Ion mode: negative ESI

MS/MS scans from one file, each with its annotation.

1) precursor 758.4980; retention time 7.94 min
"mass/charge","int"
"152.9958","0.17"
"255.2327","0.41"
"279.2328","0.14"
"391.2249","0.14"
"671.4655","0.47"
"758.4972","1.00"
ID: [M-H]- of PS 16:0_18:2, C40H74NO10P (rule-based lipid annotation).
Annotated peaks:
  152.9958 C3H6O5P-
  255.2327 C16H31O2-
  279.2328 C18H31O2-
  391.2249 C19H36O6P-
  671.4655 C37H68O8P- (loss of C3H5NO2)
  758.4972 precursor

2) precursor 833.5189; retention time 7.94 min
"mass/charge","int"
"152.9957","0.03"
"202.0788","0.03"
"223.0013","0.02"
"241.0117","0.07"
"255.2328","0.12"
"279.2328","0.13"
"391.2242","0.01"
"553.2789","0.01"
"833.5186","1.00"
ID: Fragments are those of a phosphatidylinositol. Mass fits PI 16:0_18:2, C43H79O13P, as [M-H]-. Double-bond positions are not determined.
Annotated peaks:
  152.9957 C3H6O5P-
  223.0013 C6H8O7P-
  241.0117 C6H10O8P-
  255.2328 C16H31O2-
  279.2328 C18H31O2-
  553.2789 C25H46O11P-
  833.5186 precursor

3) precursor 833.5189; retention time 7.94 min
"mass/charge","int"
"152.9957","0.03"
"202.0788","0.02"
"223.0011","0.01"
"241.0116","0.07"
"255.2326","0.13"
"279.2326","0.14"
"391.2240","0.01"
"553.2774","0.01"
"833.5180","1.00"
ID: Fragments are those of a phosphatidylinositol. Mass fits PI 16:0_18:2, C43H79O13P, as [M-H]-.
Annotated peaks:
  152.9957 C3H6O5P-
  223.0011 C6H8O7P-
  241.0116 C6H10O8P-
  255.2326 C16H31O2-
  279.2326 C18H31O2-
  553.2774 C25H46O11P-
  833.5180 precursor

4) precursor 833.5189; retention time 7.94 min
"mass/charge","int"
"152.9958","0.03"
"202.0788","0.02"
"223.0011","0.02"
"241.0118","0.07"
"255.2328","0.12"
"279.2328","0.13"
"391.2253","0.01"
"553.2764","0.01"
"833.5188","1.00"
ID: Lipid: PI 16:0_18:2 (C43H79O13P, [M-H]-).
Annotated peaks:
  152.9958 C3H6O5P-
  223.0011 C6H8O7P-
  241.0118 C6H10O8P-
  255.2328 C16H31O2-
  279.2328 C18H31O2-
  391.2253 C19H36O6P-
  833.5188 precursor

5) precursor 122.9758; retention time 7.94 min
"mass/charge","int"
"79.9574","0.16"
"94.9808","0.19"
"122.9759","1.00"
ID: Likely formula C2H4O4S ([M-H]-, ion C2H3O4S-). Class: Organic sulfonic acids and derivatives. (p = 0.98).
Ranked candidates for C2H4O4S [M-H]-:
  Sulfoacetaldehyde, O=CCS(=O)(=O)O, p=0.48
  oxirane-2-sulfonic acid, O=S(=O)(O)C1CO1, p=0.04
  something else, p=0.48
Annotated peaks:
  94.9808 CH3O3S- (loss of CO)
  122.9759 precursor

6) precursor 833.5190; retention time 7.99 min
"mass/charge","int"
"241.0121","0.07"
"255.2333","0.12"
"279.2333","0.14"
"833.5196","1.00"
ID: Likely formula C43H79O13P ([M-H]-, ion C43H78O13P-). Class: Glycerophospholipids. (p = 0.98).
Annotated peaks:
  241.0121 C6H10O8P-
  255.2333 C16H31O2-
  279.2333 C18H31O2-
  833.5196 precursor

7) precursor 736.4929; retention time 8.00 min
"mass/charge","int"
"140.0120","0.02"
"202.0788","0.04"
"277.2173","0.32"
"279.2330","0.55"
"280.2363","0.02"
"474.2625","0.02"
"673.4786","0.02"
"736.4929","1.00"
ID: phosphatidylethanolamine; PE 18:2_18:3; C41H72NO8P; [M-H]-.
Annotated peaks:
  140.0120 C2H7NO4P-
  277.2173 C18H29O2-
  279.2330 C18H31O2-
  474.2625 C23H41NO7P-
  736.4929 precursor

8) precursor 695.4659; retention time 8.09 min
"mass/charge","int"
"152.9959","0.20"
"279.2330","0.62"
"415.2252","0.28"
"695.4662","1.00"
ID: Ion formula C39H68O8P-; adduct and structure open. Class: Glycerophospholipids. (p = 1.00).
Annotated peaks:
  152.9959 C3H6O5P-
  279.2330 C18H31O2-
  415.2252 C21H36O6P-
  695.4662 precursor

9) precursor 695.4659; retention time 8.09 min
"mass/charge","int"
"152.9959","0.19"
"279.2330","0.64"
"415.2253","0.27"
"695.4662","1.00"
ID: Ion formula C39H68O8P-; adduct and structure open. (p = 1.00).
Annotated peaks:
  152.9959 C3H6O5P-
  279.2330 C18H31O2-
  415.2253 C21H36O6P-
  695.4662 precursor

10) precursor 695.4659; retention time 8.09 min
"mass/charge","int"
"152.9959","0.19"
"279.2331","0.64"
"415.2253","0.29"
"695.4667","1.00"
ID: Ion formula C39H68O8P-; adduct and structure open. Class: Glycerophospholipids. (p = 1.00).
Annotated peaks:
  152.9959 C3H6O5P-
  279.2331 C18H31O2-
  415.2253 C21H36O6P-
  695.4667 precursor

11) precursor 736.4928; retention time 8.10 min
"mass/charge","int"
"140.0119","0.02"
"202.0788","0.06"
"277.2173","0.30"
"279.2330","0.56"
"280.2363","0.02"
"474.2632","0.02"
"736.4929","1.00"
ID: PE 18:2_18:3, C41H72NO8P, [M-H]-; phosphatidylethanolamine by its class-specific fragments.
Annotated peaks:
  277.2173 C18H29O2-
  279.2330 C18H31O2-
  474.2632 C23H41NO7P-
  736.4929 precursor

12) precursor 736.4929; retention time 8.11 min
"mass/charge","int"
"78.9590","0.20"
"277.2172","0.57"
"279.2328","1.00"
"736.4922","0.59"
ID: Likely formula C41H72NO8P ([M-H]-, ion C41H71NO8P-). Class: Glycerophospholipids. (p = 0.97).
Ranked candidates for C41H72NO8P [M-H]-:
  CCC=CCC=CCC=CCCCCCCCC(=O)OCC(O)COP(=O)(O)OCCNC(=O)CCCCCCCC=CCC=CCCCCC, p=0.29
  something else, p=0.71
Annotated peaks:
  78.9590 O3P-
  277.2172 C18H29O2-
  279.2328 C18H31O2-
  736.4922 precursor
